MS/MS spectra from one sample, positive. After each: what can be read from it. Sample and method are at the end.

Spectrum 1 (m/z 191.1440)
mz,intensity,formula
77.0391,40,C6H5+ (C7H14O lost)
79.0550,54,C6H7+ (C7H12O lost)
91.0553,92,C7H7+ (C6H12O lost)
93.0707,124,C7H9+ (C6H10O lost)
103.0558,89,C8H7+ (C5H12O lost)
107.0504,999,C7H7O+ (C6H12 lost)
108.0536,72,
121.0649,470,C8H9O+ (C5H10 lost)
121.1037,37,
122.0705,30,
133.0617,28,
135.0453,41,
135.0802,63,C9H11O+ (C4H8 lost)
149.0940,38,
-> The ion is C13H19O+. tR 5.5 min.

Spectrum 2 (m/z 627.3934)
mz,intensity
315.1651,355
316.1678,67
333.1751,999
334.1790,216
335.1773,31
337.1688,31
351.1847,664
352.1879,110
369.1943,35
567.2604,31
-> No annotation. tR 6.2 min.

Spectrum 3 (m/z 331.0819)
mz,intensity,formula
145.1027,33,
178.0288,66,
242.0586,135,C14H10O4+•
243.0651,35,
258.0535,253,C14H10O5+•
269.0468,75,C15H9O5+ (C2H6O2 lost)
270.0535,999,C15H10O5+•
271.0569,181,
273.0415,149,C14H9O6+ (C3H6O lost)
274.0441,31,
286.0479,218,C15H10O6+•
287.0560,535,C15H11O6+ (C2H4O lost)
288.0594,78,
299.0533,79,
-> The ion is C17H15O7+. tR 4.5 min.

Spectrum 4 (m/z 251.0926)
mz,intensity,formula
81.0717,97,
134.0729,107,C9H10O+•
137.0590,102,
162.0687,999,C10H10O2+•
163.0707,155,
165.0549,132,C9H9O3+ (C4H6O2 lost)
190.0647,530,
193.0506,871,C10H9O4+ (C3H6O lost)
194.0585,102,C10H10O4+•
206.0596,137,C11H10O4+•
221.0431,158,
236.0692,551,C12H12O5+•
237.0748,141,
251.0922,237,precursor
-> C13H15O5+; most likely C13H14O5 as [M+H]+. No structure assigned. tR 5.2 min.

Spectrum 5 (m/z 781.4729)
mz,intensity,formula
129.0552,287,C6H9O3+
141.0189,999,C6H5O4+
159.0294,384,C6H7O5+
177.1644,301,C13H21+
189.1639,359,C14H21+
201.1646,273,C15H21+
203.1799,734,C15H23+
215.1807,345,C16H23+
217.1961,439,C16H25+
219.1749,294,C15H23O+
221.1908,386,C15H25O+
233.1914,310,C16H25O+
247.2060,348,C17H27O+
305.0869,313,C12H17O9+
-> The ion is C42H69O13+. tR 5.3 min.

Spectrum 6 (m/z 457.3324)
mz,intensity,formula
119.0857,416,C9H11+
121.1021,270,C9H13+
133.1022,335,C10H13+
145.1025,321,C11H13+
149.1330,341,C11H17+
159.1178,251,C12H15+
161.1325,292,C12H17+
175.1481,308,C13H19+
177.1655,279,C13H21+
187.1489,999,C14H19+
189.1648,512,C14H21+
201.1648,477,C15H21+
203.1793,282,
205.1606,371,C14H21O+
-> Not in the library, but it fragments like 3-Hydroxy-11-ursen-28,13-olide (CC1CCC23CCC4(C)C5(C)CCC6C(C)(C)C(O)CCC6(C)C5C=CC4(OC2=O)C3C1C) offset by +1.9793 = +O -CH2. That gives C29H44O4 ([M+H]+). Treat the relationship as a lead only. tR 5.2 min.

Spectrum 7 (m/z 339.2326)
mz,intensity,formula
95.0860,574,C7H11+
105.0712,713,C8H9+
121.1017,676,C9H13+
131.0872,866,C10H11+
133.1018,999,C10H13+
135.1185,695,C10H15+
143.0864,544,C11H11+ (C12H20O2 lost)
145.1013,770,C11H13+ (C12H18O2 lost)
157.1024,631,C12H13+ (C11H18O2 lost)
159.1187,887,C12H15+ (C11H16O2 lost)
161.1345,782,
185.1352,589,
199.1484,752,C15H19+ (C8H12O2 lost)
211.1486,653,C16H19+ (C7H12O2 lost)
-> The ion is C23H31O2+. tR 4.9 min.

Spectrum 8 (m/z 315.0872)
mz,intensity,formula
99.0083,31,
121.1029,30,
127.0023,45,
133.0661,94,C9H9O+ (C8H6O5 lost)
135.0447,165,C8H7O2+ (C9H8O4 lost)
137.0610,133,C8H9O2+ (C9H6O4 lost)
140.0114,67,
168.0061,999,C7H4O5+•
169.0117,82,
186.0175,266,C7H6O6+•
257.0467,59,C14H9O5+ (C3H6O lost)
258.0503,29,
269.0749,35,
272.0685,109,C15H12O5+•
-> Pectolinarigenin, COc1ccc(-c2cc(=O)c3c(O)c(OC)c(O)cc3o2)cc1 or a close isomer (C17H14O6, [M+H]+). Class: Flavonoids. tR 5.3 min.
Possible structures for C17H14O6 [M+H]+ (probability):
0.48 Pectolinarigenin, COc1ccc(-c2cc(=O)c3c(O)c(OC)c(O)cc3o2)cc1
0.11 ladanein, COc1ccc(-c2cc(=O)c3c(O)c(O)c(OC)cc3o2)cc1
0.41 other

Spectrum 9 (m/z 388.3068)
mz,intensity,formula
86.0610,399,C4H8NO+
95.0855,167,C7H11+
104.0712,115,C4H10NO2+
122.0965,101,C8H12N+
128.0736,143,
132.0662,999,C5H10NO3+
294.2826,216,C19H36NO+ (C2H6O4 lost)
322.2788,164,
324.2883,139,
325.2951,155,
342.3001,239,C20H40NO3+ (CH2O2 lost)
352.2867,130,C21H38NO3+ (2 H2O lost)
370.2949,113,
388.3097,294,precursor
-> The ion is C21H42NO5+. tR 5.8 min.
Possible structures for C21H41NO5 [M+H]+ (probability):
0.34 Mycestericin F, CCCCCCC(=O)CCCCCCCCCCC(O)C(N)(CO)C(=O)O
0.11 2-amino-3,4-dihydroxy-2-(hydroxymethyl)icos-6-enoic acid, CCCCCCCCCCCCCC=CCC(O)C(O)C(N)(CO)C(=O)O
0.55 other

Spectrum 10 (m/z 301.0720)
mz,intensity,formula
109.0655,98,
135.0448,149,C8H7O2+ (C8H6O4 lost)
137.0607,999,C8H9O2+ (C8H4O4 lost)
138.0309,173,C7H6O3+•
149.0236,109,C8H5O3+ (C8H8O3 lost)
153.0556,350,C8H9O3+ (C8H4O3 lost)
163.0399,441,C9H7O3+ (C7H6O3 lost)
164.0468,134,C9H8O3+•
184.0535,90,
203.0710,112,C12H11O3+ (C4H2O3 lost)
212.0468,91,
213.0554,106,C13H9O3+ (C3H4O3 lost)
217.0866,93,C13H13O3+ (C3O3 lost)
227.0711,383,C14H11O3+ (C2H2O3 lost)
-> The ion is C16H13O6+. tR 5.1 min.

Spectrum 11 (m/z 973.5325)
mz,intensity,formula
141.0198,154,C6H5O4+
147.0663,186,C6H11O4+
177.1657,105,C13H21+
187.1477,143,
203.1804,130,C15H23+
205.1599,141,C14H21O+
215.1806,131,C16H23+
217.1961,149,C16H25+
219.1756,143,C15H23O+
233.1924,117,C16H25O+
381.3167,214,C27H41O+
403.3364,124,C30H43+
421.3472,999,C30H45O+
422.3504,294,
-> The ion is C49H81O19+. tR 5.0 min.

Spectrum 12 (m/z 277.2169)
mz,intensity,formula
79.0552,359,C6H7+ (C12H22O2 lost)
81.0708,157,C6H9+ (C12H20O2 lost)
91.0555,387,C7H7+ (C11H22O2 lost)
93.0710,999,C7H9+ (C11H20O2 lost)
95.0872,141,
105.0711,219,C8H9+ (C10H20O2 lost)
107.0868,440,C8H11+ (C10H18O2 lost)
119.0862,134,C9H11+ (C9H18O2 lost)
121.1022,295,C9H13+ (C9H16O2 lost)
131.0882,122,
133.1016,233,C10H13+ (C8H16O2 lost)
135.1177,413,C10H15+ (C8H14O2 lost)
137.0598,373,C8H9O2+ (C10H20 lost)
149.1322,205,
-> The ion is C18H29O2+. Class: Fatty Acyls. tR 6.1 min.

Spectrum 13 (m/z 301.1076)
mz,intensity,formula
107.0500,494,C7H7O+ (C10H10O4 lost)
121.0657,206,C8H9O+ (C9H8O4 lost)
135.0449,999,C8H7O2+ (C9H10O3 lost)
135.0811,121,C9H11O+ (C8H6O4 lost)
137.0244,195,C7H5O3+ (C10H12O2 lost)
137.0605,336,C8H9O2+ (C9H8O3 lost)
139.0758,123,C8H11O2+ (C9H6O3 lost)
147.0446,238,C9H7O2+ (C8H10O3 lost)
149.0606,160,C9H9O2+ (C8H8O3 lost)
151.0765,329,C9H11O2+ (C8H6O3 lost)
163.0402,941,C9H7O3+ (C8H10O2 lost)
163.0766,237,C10H11O2+ (C7H6O3 lost)
164.0833,155,C10H12O2+•
167.0711,354,C9H11O3+ (C8H6O2 lost)
-> C17H17O5+; most likely C17H16O5 as [M+H]+. No structure assigned. tR 4.9 min.
Possible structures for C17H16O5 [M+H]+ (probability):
0.11 COc1ccc(C2COc3cc(O)ccc3C2=O)c(OC)c1
0.89 other

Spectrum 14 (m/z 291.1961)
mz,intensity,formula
79.0557,496,
91.0551,786,C7H7+
93.0713,440,C7H9+ (C11H18O3 lost)
105.0702,629,C8H9+ (C10H18O3 lost)
107.0859,481,C8H11+ (C10H16O3 lost)
109.0659,634,C7H9O+ (C11H18O2 lost)
117.0707,698,C9H9+ (C9H18O3 lost)
119.0868,780,C9H11+ (C9H16O3 lost)
121.0657,425,C8H9O+ (C10H18O2 lost)
131.0870,560,C10H11+ (C8H16O3 lost)
135.0814,999,C9H11O+ (C9H16O2 lost)
145.1027,639,C11H13+ (C7H14O3 lost)
147.0816,620,C10H11O+ (C8H16O2 lost)
149.0975,452,C10H13O+ (C8H14O2 lost)
-> The ion is C18H27O3+. tR 5.1 min.
Possible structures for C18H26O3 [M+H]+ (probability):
0.22 CCC=CC=C1C(=O)C=CC1CCCCCCCC(=O)O
0.78 other

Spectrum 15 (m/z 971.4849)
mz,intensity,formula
129.0553,607,C6H9O3+
141.0189,999,C6H5O4+
147.0658,918,C6H11O4+
149.1326,410,C11H17+
159.0292,564,C6H7O5+
163.0606,420,C6H11O5+
189.1654,430,C14H21+
201.1640,297,C15H21+
203.1813,350,C15H23+
207.1750,414,C14H23O+
215.1800,427,C16H23+
275.1650,758,C17H23O3+
289.1799,380,C18H25O3+
411.2901,902,C27H39O3+
-> The ion is C48H75O20+. tR 4.8 min.

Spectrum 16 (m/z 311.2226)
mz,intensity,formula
79.0556,394,C6H7+
81.0715,530,
91.0556,652,C7H7+
93.0705,400,C7H9+
95.0874,521,
105.0710,838,C8H9+
107.0867,644,C8H11+
109.1028,451,C8H13+
119.0862,747,C9H11+ (C9H20O4 lost)
131.0863,418,C10H11+ (C8H20O4 lost)
133.1028,999,C10H13+ (C8H18O4 lost)
145.1029,507,C11H13+ (C7H18O4 lost)
147.1170,638,C11H15+ (C7H16O4 lost)
159.1179,368,C12H15+ (C6H16O4 lost)
-> C18H31O4+; most likely C18H30O4 as [M+H]+. No structure assigned. tR 4.5 min.

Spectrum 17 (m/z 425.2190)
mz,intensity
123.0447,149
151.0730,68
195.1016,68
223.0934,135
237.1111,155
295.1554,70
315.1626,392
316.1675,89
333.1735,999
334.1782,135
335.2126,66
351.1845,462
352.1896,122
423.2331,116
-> Unassigned. tR 6.2 min.

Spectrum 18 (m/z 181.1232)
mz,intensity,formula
77.0405,118,
79.0554,238,C6H7+ (C5H10O2 lost)
81.0705,122,C6H9+ (C5H8O2 lost)
91.0551,717,C7H7+ (C4H10O2 lost)
93.0708,556,C7H9+ (C4H8O2 lost)
95.0861,208,C7H11+ (C4H6O2 lost)
105.0707,436,C8H9+ (C3H8O2 lost)
106.0772,127,
107.0864,999,C8H11+ (C3H6O2 lost)
119.0874,182,
120.0943,116,C9H12+•
121.0660,310,C8H9O+ (C3H8O lost)
121.1022,421,C9H13+ (C2H4O2 lost)
130.0787,189,C10H10+•
-> C11H17O2+; most likely C11H16O2 as [M+H]+. No structure assigned. tR 4.6 min.
Possible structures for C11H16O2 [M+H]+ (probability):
0.13 Dihydroactinidiolide, CC1(C)CCCC2(C)OC(=O)C=C12
0.87 other

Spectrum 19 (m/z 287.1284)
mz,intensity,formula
91.0555,147,C7H7+ (C10H12O4 lost)
93.0710,106,C7H9+ (C10H10O4 lost)
95.0490,61,C6H7O+ (C11H12O3 lost)
105.0689,59,
121.0656,442,C8H9O+ (C9H10O3 lost)
121.1024,59,C9H13+ (C8H6O4 lost)
123.0444,999,C7H7O2+ (C10H12O2 lost)
131.0019,55,
147.0835,77,
149.0594,212,
151.0760,862,C9H11O2+ (C8H8O2 lost)
152.0791,124,
165.0916,77,C10H13O2+ (C7H6O2 lost)
177.0918,286,C11H13O2+ (C6H6O2 lost)
-> C17H19O4+; most likely C17H18O4 as [M+H]+. No structure assigned. tR 5.6 min.
Possible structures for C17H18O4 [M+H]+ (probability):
0.40 3-(2,4-dimethoxyphenyl)chroman-7-ol, COc1ccc(C2COc3cc(O)ccc3C2)c(OC)c1
0.05 COc1ccc(C2Oc3ccc(O)cc3C2C)c(OC)c1
0.55 other

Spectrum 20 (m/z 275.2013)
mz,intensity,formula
79.0563,282,
81.0715,164,
91.0556,563,C7H7+ (C11H20O2 lost)
93.0698,177,C7H9+ (C11H18O2 lost)
105.0710,999,C8H9+ (C10H18O2 lost)
107.0869,227,C8H11+ (C10H16O2 lost)
117.0716,256,
119.0868,782,C9H11+ (C9H16O2 lost)
121.0651,191,C8H9O+ (C10H18O lost)
131.0867,594,C10H11+ (C8H16O2 lost)
133.1018,865,C10H13+ (C8H14O2 lost)
145.1019,175,C11H13+ (C7H14O2 lost)
147.1185,430,C11H15+ (C7H12O2 lost)
159.1178,237,C12H15+ (C6H12O2 lost)
-> The ion is C18H27O2+. Class: Fatty Acyls. tR 4.5 min.

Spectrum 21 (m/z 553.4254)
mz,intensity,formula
95.0867,679,C7H11+
107.0865,495,C8H11+
109.1021,524,C8H13+
119.0870,596,C9H11+
131.0867,663,C10H11+
133.1019,517,C10H13+
135.1173,485,C10H15+
145.1017,802,C11H13+
147.1177,643,C11H15+
157.1020,869,C12H13+
159.1177,999,C12H15+
171.1175,829,C13H15+
173.1334,681,C13H17+
185.1332,775,C14H17+
-> Ion formula probably C36H57O4+. tR 6.2 min.

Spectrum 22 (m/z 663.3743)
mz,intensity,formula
109.1014,245,C8H13+
141.0192,999,C6H5O4+
147.0452,289,C9H7O2+
149.1333,315,C11H17+
159.0309,197,
159.1182,329,C12H15+
161.1315,256,
163.1484,197,C12H19+
175.1488,228,C13H19+
189.1647,250,C14H21+
201.1628,274,
215.1803,234,C16H23+
275.1647,488,C17H23O3+
303.1955,183,C19H27O3+
-> The ion is C36H55O11+. tR 4.8 min.

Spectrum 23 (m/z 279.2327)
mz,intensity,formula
67.0552,275,C5H7+
79.0554,203,C6H7+
81.0716,798,
91.0547,83,C7H7+ (C11H24O2 lost)
93.0712,191,C7H9+ (C11H22O2 lost)
95.0869,999,C7H11+ (C11H20O2 lost)
105.0712,102,C8H9+ (C10H22O2 lost)
107.0860,167,C8H11+ (C10H20O2 lost)
109.1025,286,C8H13+ (C10H18O2 lost)
119.0870,85,C9H11+ (C9H20O2 lost)
121.1029,132,
131.0862,163,C10H11+ (C8H20O2 lost)
135.1178,143,C10H15+ (C8H16O2 lost)
149.1328,111,C11H17+ (C7H14O2 lost)
-> The ion is C18H31O2+. Class: Fatty Acyls. tR 6.5 min.

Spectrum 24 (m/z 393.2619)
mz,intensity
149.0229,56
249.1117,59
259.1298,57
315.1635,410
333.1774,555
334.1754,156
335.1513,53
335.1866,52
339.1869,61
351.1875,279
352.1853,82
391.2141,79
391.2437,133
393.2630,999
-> Unknown. tR 6.1 min.

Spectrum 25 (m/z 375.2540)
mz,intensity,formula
105.0709,450,C8H9+
107.0865,771,C8H11+
131.0866,539,C10H11+
133.1013,625,C10H13+
135.1176,765,C10H15+
145.1022,999,C11H13+
147.1177,609,C11H15+
157.1019,461,C12H13+
159.1177,858,C12H15+
161.1338,561,C12H17+
185.1333,723,C14H17+ (C9H18O4 lost)
187.1489,864,C14H19+ (C9H16O4 lost)
199.1485,677,C15H19+ (C8H16O4 lost)
231.1391,648,C15H19O2+ (C8H16O2 lost)
-> Formula C23H34O4, ion [M+H]+. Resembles Digitoxigenin (CC12CCC(O)CC1CCC1C2CCC2(C)C(C3=CC(=O)OC3)CCC12O) but not peak for peak; possibly an isomer. Compound class: Lipids and lipid-like molecules > Steroids and steroid derivatives. tR 4.9 min.

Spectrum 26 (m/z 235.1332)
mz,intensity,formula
91.0558,48,
107.0503,999,C7H7O+ (C7H12O2 lost)
107.0840,47,
108.0534,40,
123.0824,44,
129.0688,52,
132.0589,46,
133.0648,286,C9H9O+ (C5H10O2 lost)
134.0670,58,
135.0812,122,C9H11O+ (C5H8O2 lost)
147.0807,339,C10H11O+ (C4H8O2 lost)
157.1019,45,C12H13+ (C2H6O3 lost)
161.0974,95,C11H13O+ (C3H6O2 lost)
175.1123,169,C12H15O+ (C2H4O2 lost)
-> The ion is C14H19O3+. tR 5.2 min.

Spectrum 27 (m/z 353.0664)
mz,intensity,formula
135.0453,64,C8H7O2+
146.0374,228,C9H6O2+•
150.0316,73,
151.0400,74,C8H7O3+
164.0116,78,
164.0472,95,
165.0192,198,C8H5O4+ (C11H8O3 lost)
177.0195,94,C9H5O4+ (C10H8O3 lost)
178.0270,569,C9H6O4+•
179.0345,999,C9H7O4+ (C10H6O3 lost)
180.0378,98,
192.0423,126,C10H8O4+•
208.0377,127,C10H8O5+•
282.0526,102,C16H10O5+•
-> Formula C19H12O7, ion [M+H]+. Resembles Daphnoretin (COc1cc2cc(Oc3ccc4ccc(=O)oc4c3)c(=O)oc2cc1O) but not peak for peak; possibly an isomer. Belongs to Phenylpropanoids and polyketides > Coumarins and derivatives. tR 4.6 min.

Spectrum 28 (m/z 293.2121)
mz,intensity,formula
79.0553,537,C6H7+
81.0712,600,C6H9+
91.0558,771,
93.0715,608,
105.0710,999,C8H9+ (C10H20O3 lost)
107.0863,885,C8H11+ (C10H18O3 lost)
119.0853,648,C9H11+ (C9H18O3 lost)
121.1020,465,C9H13+ (C9H16O3 lost)
131.0860,485,C10H11+ (C8H18O3 lost)
133.1020,819,C10H13+ (C8H16O3 lost)
145.1022,488,C11H13+ (C7H16O3 lost)
147.1187,525,
149.0958,493,
159.1184,431,C12H15+ (C6H14O3 lost)
-> The ion is C18H29O3+. tR 4.5 min.

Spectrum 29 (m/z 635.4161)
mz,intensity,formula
141.0189,999,C6H5O4+
161.1345,280,
163.1497,233,C12H19+
175.1490,178,C13H19+
177.1645,283,C13H21+
187.1501,198,C14H19+
189.1638,260,C14H21+
201.1643,257,C15H21+
203.1799,544,C15H23+
215.1793,273,
217.1972,278,C16H25+
221.1907,223,C15H25O+
229.1965,192,C17H25+
247.2069,215,C17H27O+
-> The ion is C36H59O9+. tR 5.4 min.

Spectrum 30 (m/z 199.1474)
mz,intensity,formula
115.0562,105,
119.0869,125,C9H11+ (C6H8 lost)
128.0625,910,C10H8+•
129.0708,999,C10H9+ (C5H10 lost)
141.0708,406,C11H9+ (C4H10 lost)
142.0785,919,C11H10+•
143.0861,589,C11H11+ (C4H8 lost)
144.0902,101,
155.0623,117,
155.0871,120,C12H11+ (C3H8 lost)
157.1024,323,C12H13+ (C3H6 lost)
169.1020,109,C13H13+ (C2H6 lost)
171.1159,122,
199.1490,166,precursor
-> The ion is C15H19+. tR 4.4 min.

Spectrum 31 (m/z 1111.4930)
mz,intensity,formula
115.0403,75,C5H7O3+
129.0552,101,C6H9O3+
147.0656,105,C6H11O4+
225.0759,143,
243.0865,111,
433.1334,688,C16H26NaO12+
434.1329,88,
457.3293,86,C27H46NaO4+
525.3235,84,
701.3481,212,C27H57O20+
702.3555,93,
935.4622,999,C46H72NaO18+ (C6H8O6 lost)
936.4685,478,
937.4658,119,
-> 3-GluA-28-Xyl(1-4)Rha(1-2)Ara Medicagenic acid (NMR), CC1OC(OC2C(OC(=O)C34CCC(C)(C)CC3C3=CCC5C6(C)CC(O)C(OC7OC(C(=O)O)C(O)C(O)C7O)C(C)(C(=O)O)C6CCC5(C)C3(C)CC4)OCC(O)C2O)C(O)C(O)C1OC1OCC(O)C(O)C1O or a close isomer (C52H80O24, [M+Na]+). Class: Prenol lipids. tR 4.6 min.
Possible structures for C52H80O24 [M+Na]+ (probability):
0.41 3-GluA-28-Xyl(1-4)Rha(1-2)Ara Medicagenic acid (NMR), CC1OC(OC2C(OC(=O)C34CCC(C)(C)CC3C3=CCC5C6(C)CC(O)C(OC7OC(C(=O)O)C(O)C(O)C7O)C(C)(C(=O)O)C6CCC5(C)C3(C)CC4)OCC(O)C2O)C(O)C(O)C1OC1OCC(O)C(O)C1O
0.59 other

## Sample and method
Species: Ceratotherium simum simum
Mass spectrometer: maXis
Preparation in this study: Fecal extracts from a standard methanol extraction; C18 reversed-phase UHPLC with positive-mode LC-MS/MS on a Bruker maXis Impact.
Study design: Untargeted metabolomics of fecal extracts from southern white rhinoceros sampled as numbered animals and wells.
Extract: methanol
Method: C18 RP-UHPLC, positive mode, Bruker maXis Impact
Material: feces
Data set: SD Zoo - TheWilds - Maxis
Accession: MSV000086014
